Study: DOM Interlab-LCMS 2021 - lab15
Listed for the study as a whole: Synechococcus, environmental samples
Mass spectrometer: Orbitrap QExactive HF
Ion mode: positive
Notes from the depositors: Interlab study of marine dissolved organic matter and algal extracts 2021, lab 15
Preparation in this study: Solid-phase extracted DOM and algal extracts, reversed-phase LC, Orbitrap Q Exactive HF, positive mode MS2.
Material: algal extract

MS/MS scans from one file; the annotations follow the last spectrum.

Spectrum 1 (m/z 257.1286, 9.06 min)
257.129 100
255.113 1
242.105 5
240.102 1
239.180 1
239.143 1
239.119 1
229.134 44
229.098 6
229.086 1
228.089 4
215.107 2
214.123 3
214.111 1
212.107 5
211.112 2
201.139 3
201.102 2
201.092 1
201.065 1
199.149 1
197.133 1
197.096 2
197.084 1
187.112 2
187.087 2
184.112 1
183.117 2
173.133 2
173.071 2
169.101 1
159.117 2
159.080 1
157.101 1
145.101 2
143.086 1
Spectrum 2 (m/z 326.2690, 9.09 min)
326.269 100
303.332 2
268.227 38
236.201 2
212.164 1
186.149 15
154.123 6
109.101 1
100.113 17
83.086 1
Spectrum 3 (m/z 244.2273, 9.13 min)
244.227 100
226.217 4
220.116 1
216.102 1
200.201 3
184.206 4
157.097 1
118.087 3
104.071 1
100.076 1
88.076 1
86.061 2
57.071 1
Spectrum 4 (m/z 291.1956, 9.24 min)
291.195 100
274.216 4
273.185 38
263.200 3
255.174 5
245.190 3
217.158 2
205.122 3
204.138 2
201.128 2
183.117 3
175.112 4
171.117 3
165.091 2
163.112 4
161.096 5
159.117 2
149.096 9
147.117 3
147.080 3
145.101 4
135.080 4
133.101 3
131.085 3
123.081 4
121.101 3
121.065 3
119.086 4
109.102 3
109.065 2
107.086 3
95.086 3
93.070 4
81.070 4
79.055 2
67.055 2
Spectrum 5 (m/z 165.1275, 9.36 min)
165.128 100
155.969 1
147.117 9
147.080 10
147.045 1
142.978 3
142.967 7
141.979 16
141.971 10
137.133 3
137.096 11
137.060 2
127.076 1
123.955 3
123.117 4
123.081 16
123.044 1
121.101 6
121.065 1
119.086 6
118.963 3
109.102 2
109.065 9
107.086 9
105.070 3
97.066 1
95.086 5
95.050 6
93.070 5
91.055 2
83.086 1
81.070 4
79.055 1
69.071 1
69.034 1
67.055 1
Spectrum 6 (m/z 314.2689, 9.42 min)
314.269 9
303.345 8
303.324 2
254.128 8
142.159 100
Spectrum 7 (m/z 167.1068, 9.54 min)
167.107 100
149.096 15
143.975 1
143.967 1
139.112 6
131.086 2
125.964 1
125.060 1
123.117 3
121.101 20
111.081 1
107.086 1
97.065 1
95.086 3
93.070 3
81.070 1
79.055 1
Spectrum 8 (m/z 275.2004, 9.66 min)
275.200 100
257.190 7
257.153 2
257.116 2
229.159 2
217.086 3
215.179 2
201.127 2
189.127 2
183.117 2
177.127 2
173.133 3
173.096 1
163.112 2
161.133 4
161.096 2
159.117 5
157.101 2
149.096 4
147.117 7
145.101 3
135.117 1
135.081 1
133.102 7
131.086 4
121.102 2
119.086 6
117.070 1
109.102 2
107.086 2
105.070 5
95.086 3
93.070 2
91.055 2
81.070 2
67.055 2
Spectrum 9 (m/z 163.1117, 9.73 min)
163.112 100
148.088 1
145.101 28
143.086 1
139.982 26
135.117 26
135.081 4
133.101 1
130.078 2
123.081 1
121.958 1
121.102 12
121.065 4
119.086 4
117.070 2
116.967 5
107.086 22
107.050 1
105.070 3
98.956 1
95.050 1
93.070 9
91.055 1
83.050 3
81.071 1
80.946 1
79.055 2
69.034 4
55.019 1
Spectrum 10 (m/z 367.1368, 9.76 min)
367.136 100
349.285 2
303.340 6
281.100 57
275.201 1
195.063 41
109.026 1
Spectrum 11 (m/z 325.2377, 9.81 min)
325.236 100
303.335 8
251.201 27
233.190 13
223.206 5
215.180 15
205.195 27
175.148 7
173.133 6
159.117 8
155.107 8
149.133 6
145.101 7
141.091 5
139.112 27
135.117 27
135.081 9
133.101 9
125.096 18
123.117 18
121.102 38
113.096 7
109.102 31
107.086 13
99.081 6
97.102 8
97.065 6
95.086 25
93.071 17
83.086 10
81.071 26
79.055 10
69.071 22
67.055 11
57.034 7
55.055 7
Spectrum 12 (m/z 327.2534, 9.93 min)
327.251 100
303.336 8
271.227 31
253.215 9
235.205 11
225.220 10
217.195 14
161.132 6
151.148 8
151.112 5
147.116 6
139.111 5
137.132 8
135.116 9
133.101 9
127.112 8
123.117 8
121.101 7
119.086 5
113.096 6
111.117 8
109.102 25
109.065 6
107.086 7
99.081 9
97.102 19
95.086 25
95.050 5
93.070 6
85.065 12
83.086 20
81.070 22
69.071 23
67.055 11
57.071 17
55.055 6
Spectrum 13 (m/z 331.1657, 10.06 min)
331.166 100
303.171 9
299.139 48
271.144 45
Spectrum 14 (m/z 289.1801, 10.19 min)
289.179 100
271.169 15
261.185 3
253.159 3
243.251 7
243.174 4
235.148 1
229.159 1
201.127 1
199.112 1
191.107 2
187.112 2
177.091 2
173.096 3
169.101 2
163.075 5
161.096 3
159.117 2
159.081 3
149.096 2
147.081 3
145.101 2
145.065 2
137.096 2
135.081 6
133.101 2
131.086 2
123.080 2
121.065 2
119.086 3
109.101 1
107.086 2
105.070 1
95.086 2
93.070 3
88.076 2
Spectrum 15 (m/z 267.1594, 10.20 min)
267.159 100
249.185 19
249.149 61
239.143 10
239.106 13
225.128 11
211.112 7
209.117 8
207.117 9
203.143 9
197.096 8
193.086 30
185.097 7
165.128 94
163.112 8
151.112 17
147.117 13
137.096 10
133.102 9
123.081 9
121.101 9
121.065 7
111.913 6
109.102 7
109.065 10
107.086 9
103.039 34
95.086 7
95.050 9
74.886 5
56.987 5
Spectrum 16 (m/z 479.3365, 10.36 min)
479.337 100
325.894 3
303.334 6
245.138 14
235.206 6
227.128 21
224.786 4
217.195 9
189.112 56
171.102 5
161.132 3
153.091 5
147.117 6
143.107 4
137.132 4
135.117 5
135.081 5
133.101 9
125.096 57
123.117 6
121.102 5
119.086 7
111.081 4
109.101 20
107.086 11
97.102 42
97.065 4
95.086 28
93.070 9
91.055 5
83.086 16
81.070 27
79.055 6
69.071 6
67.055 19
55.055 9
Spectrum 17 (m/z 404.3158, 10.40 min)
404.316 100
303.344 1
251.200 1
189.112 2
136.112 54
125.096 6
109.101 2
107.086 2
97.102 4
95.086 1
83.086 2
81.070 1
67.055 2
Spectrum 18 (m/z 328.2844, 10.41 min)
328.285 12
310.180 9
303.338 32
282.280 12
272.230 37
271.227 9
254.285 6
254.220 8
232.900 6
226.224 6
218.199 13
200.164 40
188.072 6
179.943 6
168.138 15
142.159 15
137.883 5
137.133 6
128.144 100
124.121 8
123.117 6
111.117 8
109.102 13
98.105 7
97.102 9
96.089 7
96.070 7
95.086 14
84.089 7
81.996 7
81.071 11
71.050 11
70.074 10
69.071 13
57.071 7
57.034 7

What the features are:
1 (257.1286): Composition C15H17N2O2+; not identified further.
2 (326.2690): Composition C19H36NO3+; not identified further.
3 (244.2273): Ion C14H30NO2+, likely [M+H]+ of C14H29NO2; structure open.
4 (291.1956): Composition C18H27O3+; not identified further.
5 (165.1275): Composition C11H17O+; not identified further.
6 (314.2689): Composition C18H36NO3+; not identified further.
7 (167.1068): Ion C10H15O2+, likely [M+H]+ of C10H14O2; structure open.
8 (275.2004): Composition C18H27O2+; not identified further.
9 (163.1117): Composition C11H15O+; not identified further.
10 (367.1368): Composition C16H24NaO8+; not identified further.
11 (325.2377): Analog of MG 18:3; mass difference -28.0313, -C2H4. Formula C19H32O4, [M+H]+. The scaffold is a hypothesis.
12 (327.2534): Fragment formulas: 109.102 C8H13+, 97.102 C7H13+, 95.086 C7H11+, 83.086 C6H11+, 81.070 C6H9+, 69.071 C5H9+. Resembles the [M+H]+ spectrum of MG 18:1 (m/z 357.2999); the precursor differs by -C2H6. Formula C19H34O4, [M+H]+. Treat the relationship as a lead only.
13 (331.1657): Ion C18H23N2O4+, likely [M+H]+ of C18H22N2O4; structure open.
Candidates for C18H22N2O4 [M+H]+, with the chance of each: 0.06 CCC1=C(C)C(=O)NC1=Cc1[nH]c(C=O)c(CCC(=O)OC)c1C; 0.04 CCC1=C(C)C(=Cc2[nH]c(C=O)c(CCC(=O)OC)c2C)NC1=O; 0.90 something else
14 (289.1801): Composition C18H25O3+; not identified further.
15 (267.1594): Composition C15H23O4+; not identified further.
16 (479.3365): Composition C28H47O6+; not identified further.
17 (404.3158): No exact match. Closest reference: FA 15:1 amide of phenylalanine ([M+H]+ 388.2846), shifted by +16.0313 (+CH4). Likely C25H41NO3, observed as [M+H]+. The formula is firmer than the structure.
18 (328.2844): Composition C19H38NO3+; not identified further.
